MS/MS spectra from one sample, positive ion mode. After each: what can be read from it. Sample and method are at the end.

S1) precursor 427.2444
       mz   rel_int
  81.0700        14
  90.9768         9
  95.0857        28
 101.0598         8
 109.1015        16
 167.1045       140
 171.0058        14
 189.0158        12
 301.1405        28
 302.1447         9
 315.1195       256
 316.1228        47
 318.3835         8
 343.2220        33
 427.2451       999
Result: Ion C24H36NaO5+, likely [M+Na]+ of C24H36O5; structure open. Likely class: Benzene and substituted derivatives. (p = 0.94). Eluted at 11.1 min.
Structure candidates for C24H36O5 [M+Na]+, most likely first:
CCCCC(CC)COC(=O)c1ccccc1C(=O)OCC(CC)CCC(C)=O (in silico) (0.08)
2-O-octanoyl 1-O-octyl benzene-1,2-dicarboxylate, CCCCCCCCOC(=O)c1ccccc1C(=O)OC(=O)CCCCCCC (0.05)
something else (0.87)

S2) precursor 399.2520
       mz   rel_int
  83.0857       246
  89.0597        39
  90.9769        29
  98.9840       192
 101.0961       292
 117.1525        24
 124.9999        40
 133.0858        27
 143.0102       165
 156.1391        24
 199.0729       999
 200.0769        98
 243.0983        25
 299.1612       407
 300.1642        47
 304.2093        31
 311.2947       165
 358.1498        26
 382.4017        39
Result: Tentative: Tri(butoxyethyl)phosphate (C18H39O7P, [M+H]+), CCCCOCCOP(=O)(OCCOCCCC)OCCOCCCC, or a close isomer. Class: Organic acids and derivatives > Organic phosphoric acids and derivatives. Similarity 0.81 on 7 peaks. Eluted at 11.8 min.

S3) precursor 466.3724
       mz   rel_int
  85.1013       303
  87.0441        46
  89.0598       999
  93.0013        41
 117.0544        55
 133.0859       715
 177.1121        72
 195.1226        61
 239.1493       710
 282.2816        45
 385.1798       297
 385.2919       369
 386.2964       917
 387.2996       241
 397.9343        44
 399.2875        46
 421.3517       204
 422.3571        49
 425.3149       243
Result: Ion C24H52NO7+, likely [M+NH4]+ of C24H48O7; structure open. (p = 0.97). Eluted at 11.3 min.

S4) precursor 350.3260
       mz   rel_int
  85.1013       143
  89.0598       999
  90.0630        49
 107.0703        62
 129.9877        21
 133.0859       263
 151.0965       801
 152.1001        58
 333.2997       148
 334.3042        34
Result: Ion C19H44NO4+, likely [M+NH4]+ of C19H40O4; structure open. Likely class: Organooxygen compounds. (p = 0.93). Eluted at 11.1 min.
Structure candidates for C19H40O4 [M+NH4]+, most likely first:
2-[2-(2-tridecoxyethoxy)ethoxy]ethanol, CCCCCCCCCCCCCOCCOCCOCCO (0.50)
2-[2-(2-tridecan-2-yloxyethoxy)ethoxy]ethanol, CCCCCCCCCCCC(C)OCCOCCOCCO (0.09)
something else (0.41)

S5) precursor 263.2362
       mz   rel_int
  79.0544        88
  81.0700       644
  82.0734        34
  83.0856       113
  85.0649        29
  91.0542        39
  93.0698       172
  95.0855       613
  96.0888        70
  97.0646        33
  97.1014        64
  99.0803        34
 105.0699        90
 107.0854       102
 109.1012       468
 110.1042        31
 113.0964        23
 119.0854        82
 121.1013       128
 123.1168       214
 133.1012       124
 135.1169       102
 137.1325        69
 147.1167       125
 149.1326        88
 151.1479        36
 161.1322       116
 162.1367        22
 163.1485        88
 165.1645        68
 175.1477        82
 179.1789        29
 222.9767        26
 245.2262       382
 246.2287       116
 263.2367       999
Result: Composition C18H31O+; not identified further. Likely class: Fatty Acyls. (p = 1.00). Eluted at 11.3 min.

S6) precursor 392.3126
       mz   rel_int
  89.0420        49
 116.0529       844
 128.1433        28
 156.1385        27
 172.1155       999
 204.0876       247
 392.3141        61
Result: No confident match or formula. Eluted at 11.4 min.

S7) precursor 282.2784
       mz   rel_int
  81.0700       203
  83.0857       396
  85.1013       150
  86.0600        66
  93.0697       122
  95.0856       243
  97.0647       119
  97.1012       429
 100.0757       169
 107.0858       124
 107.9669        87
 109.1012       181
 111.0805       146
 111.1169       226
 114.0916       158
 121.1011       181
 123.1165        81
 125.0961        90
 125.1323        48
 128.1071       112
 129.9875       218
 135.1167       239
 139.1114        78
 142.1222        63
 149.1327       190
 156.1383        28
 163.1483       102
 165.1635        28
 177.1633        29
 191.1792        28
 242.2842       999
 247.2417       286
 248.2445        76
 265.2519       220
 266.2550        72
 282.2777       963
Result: Composition C18H36NO+; not identified further. Possibly formed in the source. (p = 1.00). Eluted at 11.4 min.

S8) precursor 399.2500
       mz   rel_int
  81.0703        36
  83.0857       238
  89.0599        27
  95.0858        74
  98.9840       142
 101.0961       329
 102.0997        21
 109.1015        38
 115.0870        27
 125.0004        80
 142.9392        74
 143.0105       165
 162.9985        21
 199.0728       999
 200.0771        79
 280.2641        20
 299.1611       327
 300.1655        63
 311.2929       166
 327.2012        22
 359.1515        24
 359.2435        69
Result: Level 3: C18H39O7P | [M+H]+ | Tri(butoxyethyl)phosphate or isomer | CCCCOCCOP(=O)(OCCOCCCC)OCCOCCCC. Class: Organic acids and derivatives > Organic phosphoric acids and derivatives. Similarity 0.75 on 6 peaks. Eluted at 11.2 min.

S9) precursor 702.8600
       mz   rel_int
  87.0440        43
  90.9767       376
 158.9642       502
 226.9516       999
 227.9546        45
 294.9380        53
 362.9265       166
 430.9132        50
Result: Unassigned. Eluted at 11.7 min.

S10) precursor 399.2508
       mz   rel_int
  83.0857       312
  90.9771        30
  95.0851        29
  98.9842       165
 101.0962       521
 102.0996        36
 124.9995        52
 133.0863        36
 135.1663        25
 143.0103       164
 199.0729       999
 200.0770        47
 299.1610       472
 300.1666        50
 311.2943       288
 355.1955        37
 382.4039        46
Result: Level 3: C18H39O7P | [M+H]+ | Tri(butoxyethyl)phosphate or isomer | CCCCOCCOP(=O)(OCCOCCCC)OCCOCCCC. Class: Organic phosphoric acids and derivatives. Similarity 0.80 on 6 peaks. Eluted at 11.5 min.

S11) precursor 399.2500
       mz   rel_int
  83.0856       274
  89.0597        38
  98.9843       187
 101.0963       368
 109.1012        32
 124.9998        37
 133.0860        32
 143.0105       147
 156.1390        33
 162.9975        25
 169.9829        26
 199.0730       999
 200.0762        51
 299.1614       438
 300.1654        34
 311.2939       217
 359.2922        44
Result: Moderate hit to Tri(butoxyethyl)phosphate, CCCCOCCOP(=O)(OCCOCCCC)OCCOCCCC; C18H39O7P as [M+H]+. The formula is firmer than the structure. Compound class: Organic acids and derivatives > Organic phosphoric acids and derivatives. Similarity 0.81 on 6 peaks. Eluted at 11.6 min.

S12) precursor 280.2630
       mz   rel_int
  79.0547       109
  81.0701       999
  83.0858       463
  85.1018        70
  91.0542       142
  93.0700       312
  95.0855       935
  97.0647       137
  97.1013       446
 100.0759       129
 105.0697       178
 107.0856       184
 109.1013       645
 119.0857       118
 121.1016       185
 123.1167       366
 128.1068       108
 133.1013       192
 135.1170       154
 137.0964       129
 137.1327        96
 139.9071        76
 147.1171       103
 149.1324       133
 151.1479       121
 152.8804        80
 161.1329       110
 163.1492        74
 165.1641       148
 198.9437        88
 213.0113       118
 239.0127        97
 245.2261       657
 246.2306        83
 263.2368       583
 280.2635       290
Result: Composition C18H34NO+; not identified further. (p = 0.99). Eluted at 11.6 min.

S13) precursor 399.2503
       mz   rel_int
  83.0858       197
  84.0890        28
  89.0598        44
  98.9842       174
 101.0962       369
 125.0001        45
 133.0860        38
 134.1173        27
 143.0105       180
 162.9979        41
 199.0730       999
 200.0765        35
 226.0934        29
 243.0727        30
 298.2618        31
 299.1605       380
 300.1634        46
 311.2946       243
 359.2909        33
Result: C18H39O7P, [M+H]+: Tri(butoxyethyl)phosphate or an isomer (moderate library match). C(C)CCOCCOP(=O)(OCCOCCCC)OCCOCCCC. (Organic acids and derivatives > Organic phosphoric acids and derivatives). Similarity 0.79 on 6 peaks. Eluted at 11.7 min.

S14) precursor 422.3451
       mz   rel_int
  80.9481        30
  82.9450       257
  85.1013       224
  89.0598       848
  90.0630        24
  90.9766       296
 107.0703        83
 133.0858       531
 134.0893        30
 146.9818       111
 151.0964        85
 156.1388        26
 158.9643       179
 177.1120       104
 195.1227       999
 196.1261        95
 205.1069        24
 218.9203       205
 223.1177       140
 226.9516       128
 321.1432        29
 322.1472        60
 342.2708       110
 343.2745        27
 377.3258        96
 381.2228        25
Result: Ion C22H48NO6+, likely [M+NH4]+ of C22H44O6; structure open. (p = 0.93). Eluted at 11.3 min.

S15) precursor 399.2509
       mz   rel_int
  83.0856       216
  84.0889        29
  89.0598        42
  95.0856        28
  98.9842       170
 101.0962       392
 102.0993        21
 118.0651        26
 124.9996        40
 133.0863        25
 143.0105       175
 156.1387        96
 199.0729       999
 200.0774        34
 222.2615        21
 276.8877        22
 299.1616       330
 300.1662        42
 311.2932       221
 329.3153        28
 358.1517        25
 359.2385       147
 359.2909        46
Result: Formula C18H39O7P, ion [M+H]+. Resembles Tri(butoxyethyl)phosphate (CCCCOCCOP(=O)(OCCOCCCC)OCCOCCCC) but not peak for peak; possibly an isomer. Belongs to Organic acids and derivatives > Organic phosphoric acids and derivatives. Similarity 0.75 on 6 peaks. Eluted at 11.4 min.

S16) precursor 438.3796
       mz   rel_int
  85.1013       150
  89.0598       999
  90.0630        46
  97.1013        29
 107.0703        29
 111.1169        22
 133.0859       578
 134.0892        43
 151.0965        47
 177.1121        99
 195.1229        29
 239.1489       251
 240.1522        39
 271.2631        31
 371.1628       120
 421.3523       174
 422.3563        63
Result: Ion C23H52NO6+, likely [M+NH4]+ of C23H48O6; structure open. Likely class: Organooxygen compounds. (p = 0.99). Eluted at 11.1 min.
Structure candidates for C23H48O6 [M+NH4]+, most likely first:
2-[2-[2-[2-(2-tridecoxyethoxy)ethoxy]ethoxy]ethoxy]ethanol, CCCCCCCCCCCCCOCCOCCOCCOCCOCCO (0.30)
something else (0.70)

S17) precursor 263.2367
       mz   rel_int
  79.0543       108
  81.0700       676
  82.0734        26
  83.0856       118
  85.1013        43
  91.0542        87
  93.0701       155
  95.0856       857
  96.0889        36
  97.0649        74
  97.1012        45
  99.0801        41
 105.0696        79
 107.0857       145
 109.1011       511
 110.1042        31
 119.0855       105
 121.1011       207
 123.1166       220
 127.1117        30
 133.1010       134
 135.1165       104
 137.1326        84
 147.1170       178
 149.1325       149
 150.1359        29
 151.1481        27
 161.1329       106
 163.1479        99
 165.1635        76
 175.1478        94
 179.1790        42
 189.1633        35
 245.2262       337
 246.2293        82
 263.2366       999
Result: Composition C18H31O+; not identified further. Likely class: Fatty Acyls. (p = 1.00). Eluted at 11.1 min.

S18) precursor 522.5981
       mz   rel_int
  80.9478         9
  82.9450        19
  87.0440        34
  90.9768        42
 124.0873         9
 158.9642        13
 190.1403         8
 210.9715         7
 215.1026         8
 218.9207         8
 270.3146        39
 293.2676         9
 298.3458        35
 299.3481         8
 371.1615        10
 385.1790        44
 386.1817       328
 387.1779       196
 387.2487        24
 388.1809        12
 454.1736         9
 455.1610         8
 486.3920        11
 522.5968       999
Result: No annotation. Eluted at 11.7 min.

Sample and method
Source given for the study: environmental samples
MS platform: Q Exactive
Preparation in this study: Seawater extracted on PPL solid-phase cartridges, eluted with methanol; LC-MS/MS in positive mode on a Q Exactive.
Run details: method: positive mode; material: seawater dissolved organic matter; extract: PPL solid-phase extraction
Dataset: Marine DOM Hawaii K-Bay Survey
